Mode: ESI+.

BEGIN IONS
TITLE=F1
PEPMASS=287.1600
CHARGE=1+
70.0654 23 C4H8N+
72.0811 23 C4H10N+
84.0444 4 C4H6NO+
84.0809 100 C5H10N+
86.0966 24 C5H12N+
116.0708 6 C5H10NO2+
126.0913 5 C7H12NO+
127.0946 9
129.1023 16 C6H13N2O+
130.0863 57 C6H12NO2+
144.1021 12 C7H14NO2+
147.1127 41 C6H15N2O2+
173.0919 5 C7H13N2O3+
175.1190 5
205.1332 6 C12H17N2O+ (loss of CH6O4)
223.1438 12 C12H19N2O2+ (loss of CH2O2 + H2O)
251.1397 4 C13H19N2O3+ (loss of 2 H2O)
END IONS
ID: C13H23N2O5+; most likely C13H22N2O5 as [M+H]+. No structure assigned. Class: Carboxylic acids and derivatives. Eluted at 45 s.

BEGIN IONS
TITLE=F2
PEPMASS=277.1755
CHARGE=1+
70.0653 4 C4H8N+
72.0809 5 C4H10N+
82.0655 6 C5H8N+
84.0809 7 C5H10N+
86.0965 6 C5H12N+
88.0756 5 C4H10NO+
100.0756 83 C5H10NO+
118.0862 100 C5H12NO2+
185.1074 13
190.1222 4
231.1128 34
259.1216 5
259.1654 7 C12H23N2O4+ (loss of H2O)
277.1753 25 C12H25N2O5+ (precursor)
END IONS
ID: C12H25N2O5+; most likely C12H24N2O5 as [M+H]+. No structure assigned. Eluted at 45 s.

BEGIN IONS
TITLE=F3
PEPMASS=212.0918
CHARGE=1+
70.0655 100 C4H8N+
72.0810 68 C4H10N+
84.0445 9 C4H6NO+
84.0808 45 C5H10N+
86.0966 94
93.0700 11 C7H9+
100.0761 8 C5H10NO+
110.0712 11
112.0392 42 C5H6NO2+
113.9639 12
116.0708 14 C5H10NO2+ (loss of C5H4O2)
121.0646 9 C8H9O+ (loss of C2H5NO3)
124.0760 8 C7H10NO+ (loss of C3H4O3)
138.0912 61 C8H12NO+ (loss of C2H2O3)
141.1021 12
149.0598 14 C9H9O2+ (loss of CH5NO2)
152.0705 15 C8H10NO2+ (loss of C2H4O2)
166.0614 25
166.0859 44 C9H12NO2+ (loss of CH2O2)
167.0699 61 C9H11O3+ (loss of CH3NO)
171.0922 27
181.0862 12
183.1130 7
184.0967 47 C9H14NO3+ (loss of CO)
189.0445 7
193.0966 8
194.0807 13 C10H12NO3+ (loss of H2O)
212.0914 85 C10H14NO4+ (precursor)
END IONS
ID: Composition C10H14NO4+; not identified further. Eluted at 46 s.

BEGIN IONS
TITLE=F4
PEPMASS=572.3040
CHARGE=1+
70.0655 44 C4H8N+
84.0445 29 C4H6NO+
86.0962 5 C5H12N+
101.0710 100 C4H9N2O+
115.0867 5 C5H11N2O+
129.0657 5 C5H9N2O2+
130.0496 10 C5H8NO3+
147.0768 31 C5H11N2O3+
157.0970 23 C7H13N2O2+
178.0154 5
185.0924 5 C8H13N2O3+
197.1277 6 C10H17N2O2+
214.1545 7 C10H20N3O2+
221.8775 6
224.1403 6
226.1199 8
260.1603 8 C11H22N3O4+
309.1729 4
313.1498 11
327.0194 5
426.2337 7 C19H32N5O6+
END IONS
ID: C24H42N7O9+; most likely C24H41N7O9 as [M+H]+. No structure assigned. Eluted at 49 s.

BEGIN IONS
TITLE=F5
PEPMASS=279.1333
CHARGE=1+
70.0652 29 C4H8N+
72.0811 18 C4H10N+
84.0809 19 C5H10N+
86.0966 11 C5H12N+
102.0914 15 C5H12NO+
116.0704 11 C5H10NO2+
120.0807 13 C8H10N+
132.0652 5 C5H10NO3+
132.0805 14 C9H10N+
136.0755 23 C8H10NO+
146.0602 16 C9H8NO+
162.0184 23
178.0499 6 C9H8NO3+
188.0699 20 C11H10NO2+ (loss of C3H9NO2)
190.1233 20 C12H16NO+ (loss of C2H3NO3)
202.0502 11 C11H8NO3+ (loss of C3H11NO)
220.0603 100 C11H10NO4+ (loss of C3H9N)
221.0638 4
279.1338 64 C14H19N2O4+ (precursor)
END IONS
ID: Tentative composition C14H19N2O4+. Eluted at 51 s.

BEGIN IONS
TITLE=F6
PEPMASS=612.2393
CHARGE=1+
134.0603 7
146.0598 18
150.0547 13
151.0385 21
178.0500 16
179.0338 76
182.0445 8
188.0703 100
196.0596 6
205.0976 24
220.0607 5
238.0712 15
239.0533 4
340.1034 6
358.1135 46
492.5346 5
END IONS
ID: No annotation. Eluted at 53 s.

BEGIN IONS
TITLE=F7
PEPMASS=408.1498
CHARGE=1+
60.0448 12 C2H6NO+
70.0653 12 C4H8N+
84.0809 5 C5H10N+
86.0966 5 C5H12N+
120.0805 5 C8H10N+
126.0555 4 C6H8NO2+
134.0601 12 C8H8NO+
150.0549 12 C8H8NO2+
151.0389 43 C8H7O3+
160.0392 4 C9H6NO2+
178.0497 29 C9H8NO3+
179.0339 100 C9H7O4+
182.0442 16 C8H8NO4+
196.0609 18 C9H10NO4+
220.0611 4 C11H10NO4+
238.0713 17
358.1147 14
END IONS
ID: Composition C16H26NO11+; not identified further. Eluted at 53 s.

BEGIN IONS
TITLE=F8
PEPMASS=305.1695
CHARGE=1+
82.0652 6 C5H8N+
84.0809 8 C5H10N+
85.0286 5 C4H5O2+
86.0965 12 C5H12N+
100.0757 100 C5H10NO+
116.0706 8 C5H10NO2+
128.0704 5 C6H10NO2+
130.0862 4 C6H12NO2+
132.1019 10 C6H14NO2+
146.0811 60 C6H12NO3+
245.1284 4
259.1650 24 C12H23N2O4+ (loss of CH2O2)
287.1605 7 C13H23N2O5+ (loss of H2O)
305.1712 14 C13H25N2O6+ (precursor)
END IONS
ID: C13H25N2O6+; most likely C13H24N2O6 as [M+H]+. No structure assigned. Class: Carboxylic acids and derivatives. Eluted at 54 s.
Ranked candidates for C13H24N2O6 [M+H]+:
- CCC(C)C(NC(=O)C(NC(C)C(=O)O)C(C)O)C(=O)O (in silico): 5%
- CCC(C)C(NC(=O)C(C)NC(C(=O)O)C(C)O)C(=O)O (in silico): 5%
- something else: 90%

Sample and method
Sample origin: Homo sapiens
Instrument: Q Exactive
Study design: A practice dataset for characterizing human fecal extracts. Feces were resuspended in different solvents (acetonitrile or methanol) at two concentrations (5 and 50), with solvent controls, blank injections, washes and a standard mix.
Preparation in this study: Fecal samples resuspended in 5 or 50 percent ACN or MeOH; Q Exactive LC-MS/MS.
Sample metadata: material: feces; extract: 50% methanol
Data set: Fecal characterization test dataset
Keywords: feces
Repository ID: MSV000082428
